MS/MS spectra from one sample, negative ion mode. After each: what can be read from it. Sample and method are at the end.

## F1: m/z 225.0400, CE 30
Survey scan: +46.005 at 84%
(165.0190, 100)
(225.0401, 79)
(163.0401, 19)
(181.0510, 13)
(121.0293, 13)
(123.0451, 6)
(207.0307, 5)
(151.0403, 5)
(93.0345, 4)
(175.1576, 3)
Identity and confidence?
Ion formula C10H9O6-; adduct and structure open. Observed at 5.4 min.
Peak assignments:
121.0293 = C7H5O2-
123.0451 = C7H7O2-
151.0403 = C8H7O3- loss of C2H2O3
163.0401 = C9H7O3- loss of CH2O3
165.0190 = C8H5O4- loss of C2H4O2
181.0510 = C9H9O4- loss of CO2
207.0307 = C10H7O5- loss of H2O
225.0401 = C10H9O6- precursor

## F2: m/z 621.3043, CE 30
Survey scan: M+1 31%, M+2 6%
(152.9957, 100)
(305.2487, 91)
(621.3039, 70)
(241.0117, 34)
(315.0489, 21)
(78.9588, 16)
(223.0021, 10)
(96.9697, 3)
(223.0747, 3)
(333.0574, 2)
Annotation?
Level 3: LPI 20:3 | C29H51O12P | [M-H]-. Observed at 4.9 min.
Peak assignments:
78.9588 = O3P-
152.9957 = C3H6O5P-
223.0021 = C6H8O7P-
241.0117 = C6H10O8P-
305.2487 = C20H33O2-
315.0489 = C9H16O10P-
621.3039 = C29H50O12P- precursor

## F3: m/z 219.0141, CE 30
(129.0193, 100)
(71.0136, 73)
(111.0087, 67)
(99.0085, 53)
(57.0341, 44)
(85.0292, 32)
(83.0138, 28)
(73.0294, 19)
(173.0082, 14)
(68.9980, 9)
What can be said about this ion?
Ion formula C7H7O8-; adduct and structure open. Observed at 5.6 min.
Peak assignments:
57.0341 = C3H5O-
68.9980 = C3HO2-
71.0136 = C3H3O2-
73.0294 = C3H5O2-
83.0138 = C4H3O2-
85.0292 = C4H5O2-
99.0085 = C4H3O3-
111.0087 = C5H3O3-
129.0193 = C5H5O4- loss of C2H2O4
173.0082 = C6H5O6- loss of CH2O2

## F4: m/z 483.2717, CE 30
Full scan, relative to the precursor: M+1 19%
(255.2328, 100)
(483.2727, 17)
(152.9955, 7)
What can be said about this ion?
[M-H]- of LPG 16:0, C22H45O9P (rule-based lipid annotation). The spectrum gives chain length, not branching or attachment site. Observed at 5.6 min.
Peak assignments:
152.9955 = C3H6O5P-
255.2328 = C16H31O2-
483.2727 = C22H44O9P- precursor

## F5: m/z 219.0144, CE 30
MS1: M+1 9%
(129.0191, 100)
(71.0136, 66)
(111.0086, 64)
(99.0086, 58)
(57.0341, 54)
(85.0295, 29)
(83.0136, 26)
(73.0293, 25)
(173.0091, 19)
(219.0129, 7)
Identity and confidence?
Ion formula C7H7O8-; adduct and structure open. Observed at 4.7 min.
Peak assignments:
57.0341 = C3H5O-
71.0136 = C3H3O2-
73.0293 = C3H5O2-
83.0136 = C4H3O2-
85.0295 = C4H5O2-
99.0086 = C4H3O3-
111.0086 = C5H3O3-
129.0191 = C5H5O4- loss of C2H2O4
173.0091 = C6H5O6- loss of CH2O2
219.0129 = C7H7O8- precursor

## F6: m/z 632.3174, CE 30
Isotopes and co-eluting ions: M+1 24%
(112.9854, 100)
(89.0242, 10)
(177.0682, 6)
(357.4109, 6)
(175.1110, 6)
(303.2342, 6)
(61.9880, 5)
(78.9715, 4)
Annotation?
Ion formula C28H52NNaO11P-; adduct and structure open. This ion alone may not settle the call. Observed at 5.3 min.
Peak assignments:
89.0242 = C3H5O3-
112.9854 = C2H2NaO4-
175.1110 = C10H16NaO-

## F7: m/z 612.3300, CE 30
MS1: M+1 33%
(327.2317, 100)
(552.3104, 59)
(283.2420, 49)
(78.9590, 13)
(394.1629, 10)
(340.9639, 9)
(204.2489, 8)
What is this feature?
[M+HCOO]- of LPC 22:6, C30H50NO7P (rule-based lipid annotation). Observed at 5.4 min.
Peak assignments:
78.9590 = O3P-
283.2420 = C21H31-
327.2317 = C22H31O2-
394.1629 = C16H29NO8P-
552.3104 = C29H47NO7P- loss of C2H4O2

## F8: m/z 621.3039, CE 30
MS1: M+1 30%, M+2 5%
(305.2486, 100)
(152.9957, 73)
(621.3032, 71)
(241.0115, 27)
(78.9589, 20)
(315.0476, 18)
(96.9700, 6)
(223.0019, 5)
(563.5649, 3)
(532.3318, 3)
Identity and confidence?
LPI 20:3, C29H51O12P, [M-H]-; lysophosphatidylinositol by its class-specific fragments. Observed at 5.3 min.
Peak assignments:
78.9589 = O3P-
96.9700 = H2O4P-
152.9957 = C3H6O5P-
223.0019 = C6H8O7P-
241.0115 = C6H10O8P-
305.2486 = C20H33O2-
315.0476 = C9H16O10P-
621.3032 = C29H50O12P- precursor

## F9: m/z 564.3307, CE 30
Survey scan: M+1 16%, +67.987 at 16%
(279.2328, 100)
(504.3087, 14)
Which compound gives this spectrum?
Fragments are those of a lysophosphatidylcholine. Mass fits LPC 18:2, C26H50NO7P, as [M+HCOO]-. Observed at 5.3 min.
Peak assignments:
279.2328 = C18H31O2-
504.3087 = C25H47NO7P- loss of C2H4O2

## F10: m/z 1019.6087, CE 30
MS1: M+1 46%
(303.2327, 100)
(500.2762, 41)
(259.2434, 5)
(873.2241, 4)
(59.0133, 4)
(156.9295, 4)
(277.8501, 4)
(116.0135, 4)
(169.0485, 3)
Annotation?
Unassigned. Observed at 5.4 min.

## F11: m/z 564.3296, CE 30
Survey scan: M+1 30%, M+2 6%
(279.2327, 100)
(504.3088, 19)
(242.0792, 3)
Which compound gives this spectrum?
Ion C27H51NO9P-, likely [M+HCOO]- of C26H50NO7P; structure open. Likely class: Glycerophospholipids. Observed at 5.4 min.
Peak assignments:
279.2327 = C18H31O2-
504.3088 = C25H47NO7P- loss of C2H4O2

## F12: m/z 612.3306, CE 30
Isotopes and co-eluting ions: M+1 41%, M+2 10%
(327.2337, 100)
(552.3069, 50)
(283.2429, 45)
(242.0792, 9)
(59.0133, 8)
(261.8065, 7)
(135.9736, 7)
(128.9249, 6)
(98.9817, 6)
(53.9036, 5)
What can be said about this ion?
lysophosphatidylcholine; LPC 22:6; C30H50NO7P; [M+HCOO]-. Double-bond position and branching are not determined. Observed at 4.9 min.
Peak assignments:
59.0133 = C2H3O2-
242.0792 = C7H17NO6P-
283.2429 = C21H31-
327.2337 = C22H31O2-

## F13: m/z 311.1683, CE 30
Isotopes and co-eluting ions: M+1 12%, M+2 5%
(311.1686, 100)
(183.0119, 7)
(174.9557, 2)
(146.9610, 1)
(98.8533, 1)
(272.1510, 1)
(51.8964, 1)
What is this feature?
Ion C17H27O3S-, likely [M-H]- of C17H28O3S; structure open. Likely class: Benzene and substituted derivatives. Observed at 5.0 min.
Structure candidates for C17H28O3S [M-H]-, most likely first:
4-undecan-3-ylbenzenesulfonic acid, CCCCCCCCC(CC)c1ccc(S(=O)(=O)O)cc1 (0.12)
4-undecan-6-ylbenzenesulfonic acid, CCCCCC(CCCCC)c1ccc(S(=O)(=O)O)cc1 (0.11)
4-undecan-2-ylbenzenesulfonic acid, CCCCCCCCCC(C)c1ccc(S(=O)(=O)O)cc1 (0.06)
C11-LAS, CCCCCCC(CCCC)c1ccc(S(=O)(=O)O)cc1 (0.05)
none of these (0.66)
Peak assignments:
183.0119 = C8H7O3S-
311.1686 = C17H27O3S- precursor

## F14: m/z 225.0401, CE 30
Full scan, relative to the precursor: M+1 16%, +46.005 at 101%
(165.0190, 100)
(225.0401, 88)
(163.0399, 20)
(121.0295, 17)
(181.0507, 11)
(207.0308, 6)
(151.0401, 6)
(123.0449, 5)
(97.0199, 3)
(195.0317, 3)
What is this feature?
Ion formula C10H9O6-; adduct and structure open. Observed at 5.2 min.
Peak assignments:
121.0295 = C7H5O2-
123.0449 = C7H7O2-
151.0401 = C8H7O3- loss of C2H2O3
163.0399 = C9H7O3- loss of CH2O3
165.0190 = C8H5O4- loss of C2H4O2
181.0507 = C9H9O4- loss of CO2
225.0401 = C10H9O6- precursor

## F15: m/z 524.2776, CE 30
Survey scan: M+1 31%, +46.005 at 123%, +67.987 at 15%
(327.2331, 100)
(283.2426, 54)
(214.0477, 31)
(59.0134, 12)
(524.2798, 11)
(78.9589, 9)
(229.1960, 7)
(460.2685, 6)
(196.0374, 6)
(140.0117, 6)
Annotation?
lysophosphatidylethanolamine; LPE 22:6; C27H44NO7P; [M-H]-. Double-bond position and branching are not determined. Observed at 5.1 min.
Peak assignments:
59.0134 = C2H3O2-
78.9589 = O3P-
140.0117 = C2H7NO4P-
196.0374 = C5H11NO5P-
214.0477 = C5H13NO6P-
229.1960 = C17H25-
283.2426 = C21H31-
327.2331 = C22H31O2-
524.2798 = C27H43NO7P- precursor

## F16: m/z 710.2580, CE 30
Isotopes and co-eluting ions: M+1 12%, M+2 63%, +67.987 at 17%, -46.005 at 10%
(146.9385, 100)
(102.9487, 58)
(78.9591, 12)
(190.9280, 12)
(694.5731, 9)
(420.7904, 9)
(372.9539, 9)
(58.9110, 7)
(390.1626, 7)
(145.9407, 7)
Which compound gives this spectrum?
Unknown. Observed at 5.3 min.

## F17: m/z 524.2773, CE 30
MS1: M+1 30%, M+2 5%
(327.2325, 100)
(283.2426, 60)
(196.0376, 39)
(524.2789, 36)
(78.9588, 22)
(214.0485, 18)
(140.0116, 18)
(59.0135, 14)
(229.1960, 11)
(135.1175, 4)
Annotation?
Fragments are those of a lysophosphatidylethanolamine. Mass fits LPE 22:6, C27H44NO7P, as [M-H]-. The chain is known only by its carbons and double bonds. Observed at 5.5 min.
Peak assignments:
59.0135 = C2H3O2-
78.9588 = O3P-
140.0116 = C2H7NO4P-
196.0376 = C5H11NO5P-
214.0485 = C5H13NO6P-
229.1960 = C17H25-
283.2426 = C21H31-
327.2325 = C22H31O2-
524.2789 = C27H43NO7P- precursor

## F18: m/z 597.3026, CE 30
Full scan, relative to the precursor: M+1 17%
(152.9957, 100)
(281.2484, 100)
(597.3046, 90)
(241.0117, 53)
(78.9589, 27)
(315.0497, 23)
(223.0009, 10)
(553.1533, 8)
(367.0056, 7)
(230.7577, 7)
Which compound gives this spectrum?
Level 3: LPI 18:1 | C27H51O12P | [M-H]-. Double-bond position and branching are not determined. Observed at 5.4 min.
Peak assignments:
78.9589 = O3P-
152.9957 = C3H6O5P-
223.0009 = C6H8O7P-
241.0117 = C6H10O8P-
281.2484 = C18H33O2-
597.3046 = C27H50O12P- precursor

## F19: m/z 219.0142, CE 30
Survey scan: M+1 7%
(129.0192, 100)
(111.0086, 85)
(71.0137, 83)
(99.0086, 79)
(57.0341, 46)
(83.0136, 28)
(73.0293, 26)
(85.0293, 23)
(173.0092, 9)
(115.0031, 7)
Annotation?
Ion formula C7H7O8-; adduct and structure open. Observed at 5.4 min.
Peak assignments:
57.0341 = C3H5O-
71.0137 = C3H3O2-
73.0293 = C3H5O2-
83.0136 = C4H3O2-
85.0293 = C4H5O2-
99.0086 = C4H3O3-
111.0086 = C5H3O3-
115.0031 = C4H3O4-
129.0192 = C5H5O4- loss of C2H2O4
173.0092 = C6H5O6- loss of CH2O2

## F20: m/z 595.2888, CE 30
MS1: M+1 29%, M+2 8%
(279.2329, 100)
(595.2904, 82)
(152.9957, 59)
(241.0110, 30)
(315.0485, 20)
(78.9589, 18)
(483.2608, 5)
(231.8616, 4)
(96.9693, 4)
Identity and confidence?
Lipid: LPI 18:2 (C27H49O12P, [M-H]-). Observed at 4.8 min.
Peak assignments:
78.9589 = O3P-
152.9957 = C3H6O5P-
241.0110 = C6H10O8P-
279.2329 = C18H31O2-
315.0485 = C9H16O10P-
483.2608 = C25H39O9-
595.2904 = C27H48O12P- precursor

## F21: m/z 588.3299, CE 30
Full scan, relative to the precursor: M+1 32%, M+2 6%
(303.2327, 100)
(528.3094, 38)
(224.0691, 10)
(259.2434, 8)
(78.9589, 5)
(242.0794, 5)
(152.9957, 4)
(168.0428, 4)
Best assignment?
Fragments are those of a lysophosphatidylcholine. Mass fits LPC 20:4, C28H50NO7P, as [M+HCOO]-. Observed at 5.5 min.
Peak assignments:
78.9589 = O3P-
152.9957 = C3H6O5P-
224.0691 = C7H15NO5P-
242.0794 = C7H17NO6P-
259.2434 = C19H31-
303.2327 = C20H31O2-
528.3094 = C27H47NO7P- loss of C2H4O2

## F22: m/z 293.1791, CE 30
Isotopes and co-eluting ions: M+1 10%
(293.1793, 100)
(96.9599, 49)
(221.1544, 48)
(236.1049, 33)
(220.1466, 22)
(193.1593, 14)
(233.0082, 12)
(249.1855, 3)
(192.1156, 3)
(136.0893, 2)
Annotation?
C14H30O4S, seen as [M-H]-. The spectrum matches Myristyl sulfate, CCCCCCCCCCCCCCOS(=O)(=O)O (MSI level 2). Branching and double-bond position are not determined by this spectrum. Compound class: Organic acids and derivatives / Organic sulfuric acids and derivatives. Observed at 5.4 min.
Peak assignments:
96.9599 = HO4S-
221.1544 = C14H21O2- loss of H8O2S
293.1793 = C14H29O4S- precursor

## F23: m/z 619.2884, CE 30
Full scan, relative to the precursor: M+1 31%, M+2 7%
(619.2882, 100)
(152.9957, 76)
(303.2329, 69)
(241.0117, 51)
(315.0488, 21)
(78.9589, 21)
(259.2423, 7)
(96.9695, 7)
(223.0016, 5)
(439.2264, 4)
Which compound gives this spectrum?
lysophosphatidylinositol; LPI 20:4; C29H49O12P; [M-H]-. Observed at 4.7 min.
Peak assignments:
78.9589 = O3P-
96.9695 = H2O4P-
152.9957 = C3H6O5P-
223.0016 = C6H8O7P-
241.0117 = C6H10O8P-
259.2423 = C19H31-
303.2329 = C20H31O2-
315.0488 = C9H16O10P-
439.2264 = C23H36O6P-
619.2882 = C29H48O12P- precursor

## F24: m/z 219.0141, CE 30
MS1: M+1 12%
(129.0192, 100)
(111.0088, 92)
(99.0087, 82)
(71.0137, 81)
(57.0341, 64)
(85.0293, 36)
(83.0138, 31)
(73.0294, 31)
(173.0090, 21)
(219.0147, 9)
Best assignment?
Ion formula C7H7O8-; adduct and structure open. Observed at 5.2 min.
Peak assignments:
57.0341 = C3H5O-
71.0137 = C3H3O2-
73.0294 = C3H5O2-
83.0138 = C4H3O2-
85.0293 = C4H5O2-
99.0087 = C4H3O3-
111.0088 = C5H3O3-
129.0192 = C5H5O4- loss of C2H2O4
173.0090 = C6H5O6- loss of CH2O2
219.0147 = C7H7O8- precursor

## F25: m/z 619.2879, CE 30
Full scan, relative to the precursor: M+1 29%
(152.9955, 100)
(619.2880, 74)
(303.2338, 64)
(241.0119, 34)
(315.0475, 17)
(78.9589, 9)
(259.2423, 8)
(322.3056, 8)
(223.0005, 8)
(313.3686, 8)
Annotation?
LPI 20:4, C29H49O12P, [M-H]-; lysophosphatidylinositol by its class-specific fragments. Double-bond position and branching are not determined. Observed at 5.0 min.
Peak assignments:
78.9589 = O3P-
152.9955 = C3H6O5P-
223.0005 = C6H8O7P-
241.0119 = C6H10O8P-
259.2423 = C19H31-
315.0475 = C9H16O10P-
619.2880 = C29H48O12P- precursor

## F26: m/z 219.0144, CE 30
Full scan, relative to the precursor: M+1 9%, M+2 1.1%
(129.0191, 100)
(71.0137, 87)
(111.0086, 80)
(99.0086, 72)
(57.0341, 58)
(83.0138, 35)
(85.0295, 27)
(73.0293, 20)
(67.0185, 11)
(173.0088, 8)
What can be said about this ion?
Ion formula C7H7O8-; adduct and structure open. Observed at 4.9 min.
Peak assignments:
57.0341 = C3H5O-
67.0185 = C4H3O-
71.0137 = C3H3O2-
73.0293 = C3H5O2-
83.0138 = C4H3O2-
85.0295 = C4H5O2-
99.0086 = C4H3O3-
111.0086 = C5H3O3-
129.0191 = C5H5O4- loss of C2H2O4
173.0088 = C6H5O6- loss of CH2O2

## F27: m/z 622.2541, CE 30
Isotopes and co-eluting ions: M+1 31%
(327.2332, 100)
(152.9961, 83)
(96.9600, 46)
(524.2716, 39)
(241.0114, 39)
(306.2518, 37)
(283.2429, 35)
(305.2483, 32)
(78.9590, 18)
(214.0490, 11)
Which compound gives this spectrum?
Unknown. Observed at 5.2 min.

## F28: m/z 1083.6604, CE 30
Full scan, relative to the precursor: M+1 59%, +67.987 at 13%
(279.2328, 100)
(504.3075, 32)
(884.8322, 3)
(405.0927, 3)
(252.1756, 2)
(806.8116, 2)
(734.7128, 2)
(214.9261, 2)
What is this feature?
Unknown. Observed at 5.3 min.

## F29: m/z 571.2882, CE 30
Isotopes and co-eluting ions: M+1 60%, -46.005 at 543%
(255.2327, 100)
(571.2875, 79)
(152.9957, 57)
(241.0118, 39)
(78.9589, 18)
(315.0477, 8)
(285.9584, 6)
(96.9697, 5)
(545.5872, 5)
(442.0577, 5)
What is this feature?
LPI 16:0, C25H49O12P, [M-H]-; lysophosphatidylinositol by its class-specific fragments. The spectrum gives chain length, not branching or attachment site. Observed at 5.5 min.
Peak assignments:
78.9589 = O3P-
96.9697 = H2O4P-
152.9957 = C3H6O5P-
241.0118 = C6H10O8P-
255.2327 = C16H31O2-
315.0477 = C9H16O10P-
571.2875 = C25H48O12P- precursor

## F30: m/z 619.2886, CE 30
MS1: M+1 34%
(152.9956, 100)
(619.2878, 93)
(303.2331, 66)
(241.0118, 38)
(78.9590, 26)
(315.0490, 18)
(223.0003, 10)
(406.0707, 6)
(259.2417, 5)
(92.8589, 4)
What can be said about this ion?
lysophosphatidylinositol; LPI 20:4; C29H49O12P; [M-H]-. Observed at 4.8 min.
Peak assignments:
78.9590 = O3P-
152.9956 = C3H6O5P-
223.0003 = C6H8O7P-
241.0118 = C6H10O8P-
303.2331 = C20H31O2-
315.0490 = C9H16O10P-
619.2878 = C29H48O12P- precursor

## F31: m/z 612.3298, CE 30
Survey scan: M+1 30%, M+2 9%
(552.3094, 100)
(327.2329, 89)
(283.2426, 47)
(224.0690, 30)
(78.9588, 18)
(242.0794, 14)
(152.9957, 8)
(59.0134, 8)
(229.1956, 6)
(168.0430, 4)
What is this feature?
Fragments are those of a lysophosphatidylcholine. Mass fits LPC 22:6, C30H50NO7P, as [M+HCOO]-. Double-bond position and branching are not determined. Observed at 5.3 min.
Peak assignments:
59.0134 = C2H3O2-
78.9588 = O3P-
152.9957 = C3H6O5P-
224.0690 = C7H15NO5P-
229.1956 = C17H25-
242.0794 = C7H17NO6P-
283.2426 = C21H31-
327.2329 = C22H31O2-
552.3094 = C29H47NO7P- loss of C2H4O2

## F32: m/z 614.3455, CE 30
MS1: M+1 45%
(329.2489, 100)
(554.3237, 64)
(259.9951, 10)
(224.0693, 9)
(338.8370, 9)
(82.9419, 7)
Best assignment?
LPC 22:5, C30H52NO7P, [M+HCOO]-; lysophosphatidylcholine by its class-specific fragments. The chain is known only by its carbons and double bonds. Observed at 5.6 min.
Peak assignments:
224.0693 = C7H15NO5P-
329.2489 = C22H33O2-
554.3237 = C29H49NO7P- loss of C2H4O2

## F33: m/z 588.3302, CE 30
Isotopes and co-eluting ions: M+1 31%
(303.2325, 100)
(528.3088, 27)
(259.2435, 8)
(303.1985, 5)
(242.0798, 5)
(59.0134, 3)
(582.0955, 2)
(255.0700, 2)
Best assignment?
LPC 20:4, C28H50NO7P, [M+HCOO]-; lysophosphatidylcholine by its class-specific fragments. Double-bond position and branching are not determined. Observed at 5.1 min.
Peak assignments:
242.0798 = C7H17NO6P-
259.2435 = C19H31-
303.2325 = C20H31O2-
528.3088 = C27H47NO7P- loss of C2H4O2

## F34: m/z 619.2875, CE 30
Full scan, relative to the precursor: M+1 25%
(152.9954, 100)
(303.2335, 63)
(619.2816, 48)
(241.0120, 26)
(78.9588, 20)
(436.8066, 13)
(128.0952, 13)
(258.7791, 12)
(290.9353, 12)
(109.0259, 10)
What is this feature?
[M-H]- of LPI 20:4, C29H49O12P (rule-based lipid annotation). The chain is known only by its carbons and double bonds. Observed at 5.2 min.
Peak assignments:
78.9588 = O3P-
152.9954 = C3H6O5P-
241.0120 = C6H10O8P-
303.2335 = C20H31O2-
619.2816 = C29H48O12P- precursor

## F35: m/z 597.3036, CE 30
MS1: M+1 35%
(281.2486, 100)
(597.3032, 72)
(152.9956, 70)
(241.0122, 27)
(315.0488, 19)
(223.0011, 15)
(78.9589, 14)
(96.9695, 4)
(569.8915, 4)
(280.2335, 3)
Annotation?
Level 3: LPI 18:1 | C27H51O12P | [M-H]-. Observed at 5.6 min.
Peak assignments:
78.9589 = O3P-
152.9956 = C3H6O5P-
223.0011 = C6H8O7P-
241.0122 = C6H10O8P-
281.2486 = C18H33O2-
315.0488 = C9H16O10P-
597.3032 = C27H50O12P- precursor

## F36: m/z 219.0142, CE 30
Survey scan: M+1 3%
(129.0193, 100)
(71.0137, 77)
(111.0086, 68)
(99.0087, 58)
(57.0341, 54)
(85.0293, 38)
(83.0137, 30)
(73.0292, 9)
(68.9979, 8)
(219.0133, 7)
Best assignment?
Ion formula C7H7O8-; adduct and structure open. Observed at 5.0 min.
Peak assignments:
57.0341 = C3H5O-
68.9979 = C3HO2-
71.0137 = C3H3O2-
73.0292 = C3H5O2-
83.0137 = C4H3O2-
85.0293 = C4H5O2-
99.0087 = C4H3O3-
111.0086 = C5H3O3-
129.0193 = C5H5O4- loss of C2H2O4
219.0133 = C7H7O8- precursor

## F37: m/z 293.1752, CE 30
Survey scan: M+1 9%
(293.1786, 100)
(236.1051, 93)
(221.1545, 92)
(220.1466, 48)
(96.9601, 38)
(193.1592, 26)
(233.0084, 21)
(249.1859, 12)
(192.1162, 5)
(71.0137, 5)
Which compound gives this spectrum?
Unknown. Observed at 5.6 min.

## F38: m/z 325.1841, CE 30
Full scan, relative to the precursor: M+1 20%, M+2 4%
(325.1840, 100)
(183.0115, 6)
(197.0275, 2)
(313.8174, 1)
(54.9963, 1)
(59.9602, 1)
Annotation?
Ion C18H29O3S-, likely [M-H]- of C18H30O3S; structure open. Likely class: Benzene and substituted derivatives. Observed at 4.8 min.
Structure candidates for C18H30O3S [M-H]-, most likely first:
Dodecylbenzenesulfonic acid, CCCCCCCCCCCCc1ccc(S(=O)(=O)O)cc1 (0.44)
4-dodecan-3-ylbenzenesulfonic acid, CCCCCCCCCC(CC)c1ccc(S(=O)(=O)O)cc1 (0.06)
2-dodecylbenzenesulfonic acid, CCCCCCCCCCCCc1ccccc1S(=O)(=O)O (0.06)
none of these (0.44)
Peak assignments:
183.0115 = C8H7O3S-
197.0275 = C9H9O3S-
325.1840 = C18H29O3S- precursor

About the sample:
Acquired on: Thermo Q Exactive Orbitrap
Preparation in this study: Heart tissue (15 mg) extracted with 90% isopropanol, dried, reconstituted in acetonitrile/isopropanol/water with Splash Lipidomix standards. C18 reversed-phase UHPLC, Q Exactive Orbitrap, data-dependent MS/MS, positive and negative mode in separate runs.
Study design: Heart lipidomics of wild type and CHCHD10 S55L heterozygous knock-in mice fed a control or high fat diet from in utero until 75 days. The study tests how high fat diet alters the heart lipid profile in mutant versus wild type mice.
Run type: pooled QC
Method: negative mode
This injection: chromatography: Reversed phase; Imtakt Cadenza CD-C18 (150 x 2.1mm, 3um); sample source: Heart
Data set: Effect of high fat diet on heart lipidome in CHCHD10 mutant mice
